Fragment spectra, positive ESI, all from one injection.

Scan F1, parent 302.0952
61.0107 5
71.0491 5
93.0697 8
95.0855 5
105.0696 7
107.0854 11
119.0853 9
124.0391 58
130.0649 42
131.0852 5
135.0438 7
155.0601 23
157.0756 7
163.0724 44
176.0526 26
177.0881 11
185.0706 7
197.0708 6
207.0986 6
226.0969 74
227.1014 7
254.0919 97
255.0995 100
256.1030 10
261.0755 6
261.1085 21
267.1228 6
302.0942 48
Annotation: Ion C15H16N3O2S+, likely [M+H]+ of C15H15N3O2S; structure open. tR 204 s.
Fragment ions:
61.0107 C2H5S+
71.0491 C4H7O+
93.0697 C7H9+
95.0855 C7H11+
105.0696 C8H9+
107.0854 C8H11+
119.0853 C9H11+
124.0391 C6H6NO2+
130.0649 C9H8N+
131.0852 C10H11+
135.0438 C8H7O2+
155.0601 C10H7N2+
157.0756 C10H9N2+
176.0526 C10H10NS+
185.0706 C11H9N2O+
197.0708 C12H9N2O+
226.0969 C13H12N3O+ (loss of C2H4OS)
254.0919 C14H12N3O2+ (loss of CH4S)
255.0995 C14H13N3O2+•
302.0942 C15H16N3O2S+ (precursor)
Structure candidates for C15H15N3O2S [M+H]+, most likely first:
Lasiodipline F, CSC12Cc3c([nH]c4ccccc34)C(C)(NC1=O)C(=O)N2 0.12
none of these 0.88

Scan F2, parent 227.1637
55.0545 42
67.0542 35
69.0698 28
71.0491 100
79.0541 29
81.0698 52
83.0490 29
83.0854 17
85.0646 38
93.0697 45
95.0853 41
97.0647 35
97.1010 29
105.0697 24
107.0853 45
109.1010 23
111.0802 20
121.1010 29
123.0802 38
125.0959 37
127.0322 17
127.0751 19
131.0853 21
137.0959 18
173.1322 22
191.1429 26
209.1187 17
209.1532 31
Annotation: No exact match. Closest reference: FA 18:3;O ([M+H]+ 295.2268), shifted by -68.0626 (-C5H8). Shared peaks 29, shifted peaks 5. Ion C13H23O3+, neutral C13H22O3. The scaffold is a hypothesis. tR 200 s.
Fragment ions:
55.0545 C4H7+
67.0542 C5H7+
69.0698 C5H9+
71.0491 C4H7O+
79.0541 C6H7+
81.0698 C6H9+
83.0490 C5H7O+
83.0854 C6H11+
85.0646 C5H9O+
93.0697 C7H9+
95.0853 C7H11+
97.0647 C6H9O+
97.1010 C7H13+
105.0697 C8H9+
107.0853 C8H11+
109.1010 C8H13+
111.0802 C7H11O+
123.0802 C8H11O+
125.0959 C8H13O+
131.0853 C10H11+ (loss of C3H12O3)
137.0959 C9H13O+ (loss of C4H10O2)
209.1532 C13H21O2+ (loss of H2O)

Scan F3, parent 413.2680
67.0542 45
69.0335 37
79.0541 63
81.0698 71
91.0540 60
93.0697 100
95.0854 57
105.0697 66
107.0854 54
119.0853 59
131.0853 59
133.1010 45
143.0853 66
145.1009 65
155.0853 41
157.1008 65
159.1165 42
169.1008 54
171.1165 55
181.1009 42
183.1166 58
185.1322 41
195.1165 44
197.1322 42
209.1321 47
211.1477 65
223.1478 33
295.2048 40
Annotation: Ion formula C26H37O4+; adduct and structure open. tR 202 s.
Fragment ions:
67.0542 C5H7+
69.0335 C4H5O+
79.0541 C6H7+
81.0698 C6H9+
91.0540 C7H7+
93.0697 C7H9+
95.0854 C7H11+
105.0697 C8H9+
107.0854 C8H11+
119.0853 C9H11+
131.0853 C10H11+
133.1010 C10H13+
143.0853 C11H11+
145.1009 C11H13+
155.0853 C12H11+
157.1008 C12H13+
159.1165 C12H15+
169.1008 C13H13+
171.1165 C13H15+
181.1009 C14H13+
183.1166 C14H15+
185.1322 C14H17+
195.1165 C15H15+
197.1322 C15H17+
209.1321 C16H17+
211.1477 C16H19+
223.1478 C17H19+
295.2048 C21H27O+

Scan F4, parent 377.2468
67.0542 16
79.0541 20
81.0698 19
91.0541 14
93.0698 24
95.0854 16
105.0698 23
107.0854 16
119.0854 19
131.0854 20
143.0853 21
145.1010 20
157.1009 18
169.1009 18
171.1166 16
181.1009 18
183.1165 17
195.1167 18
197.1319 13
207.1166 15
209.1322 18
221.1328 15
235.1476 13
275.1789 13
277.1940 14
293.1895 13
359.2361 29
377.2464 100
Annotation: Best ion formula, uncertain: C26H33O2+. tR 203 s.
Fragment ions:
67.0542 C5H7+
79.0541 C6H7+
81.0698 C6H9+
91.0541 C7H7+
93.0698 C7H9+
95.0854 C7H11+
105.0698 C8H9+
107.0854 C8H11+
119.0854 C9H11+
131.0854 C10H11+
143.0853 C11H11+
145.1010 C11H13+
157.1009 C12H13+
169.1009 C13H13+
171.1166 C13H15+
181.1009 C14H13+
183.1165 C14H15+
195.1167 C15H15+
197.1319 C15H17+
207.1166 C16H15+
209.1322 C16H17+
221.1328 C17H17+
235.1476 C18H19+
275.1789 C21H23+
277.1940 C21H25+
293.1895 C21H25O+ (loss of C5H8O)
359.2361 C26H31O+ (loss of H2O)
377.2464 C26H33O2+ (precursor)

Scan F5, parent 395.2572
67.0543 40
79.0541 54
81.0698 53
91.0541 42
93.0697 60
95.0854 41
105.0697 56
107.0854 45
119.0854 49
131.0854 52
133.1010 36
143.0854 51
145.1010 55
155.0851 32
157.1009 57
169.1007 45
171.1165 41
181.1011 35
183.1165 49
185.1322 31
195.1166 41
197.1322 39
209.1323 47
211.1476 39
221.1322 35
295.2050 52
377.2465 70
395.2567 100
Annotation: Ion formula C26H35O3+; adduct and structure open. tR 203 s.
Fragment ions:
67.0543 C5H7+
79.0541 C6H7+
81.0698 C6H9+
91.0541 C7H7+
93.0697 C7H9+
95.0854 C7H11+
105.0697 C8H9+
107.0854 C8H11+
119.0854 C9H11+
131.0854 C10H11+
133.1010 C10H13+
143.0854 C11H11+
145.1010 C11H13+
155.0851 C12H11+
157.1009 C12H13+
169.1007 C13H13+
171.1165 C13H15+
181.1011 C14H13+
183.1165 C14H15+
185.1322 C14H17+
195.1166 C15H15+
197.1322 C15H17+
209.1323 C16H17+
211.1476 C16H19+
221.1322 C17H17+
295.2050 C21H27O+
377.2465 C26H33O2+ (loss of H2O)
395.2567 C26H35O3+ (precursor)

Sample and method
Sample origin: Alternaria
Acquired on: Q Exactive
Extract: ethyl acetate
Method: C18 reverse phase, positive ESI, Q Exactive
Time: 3 weeks
Material: fungal culture extract
Title: Chemical and Genetic Fungal Diversity
Repository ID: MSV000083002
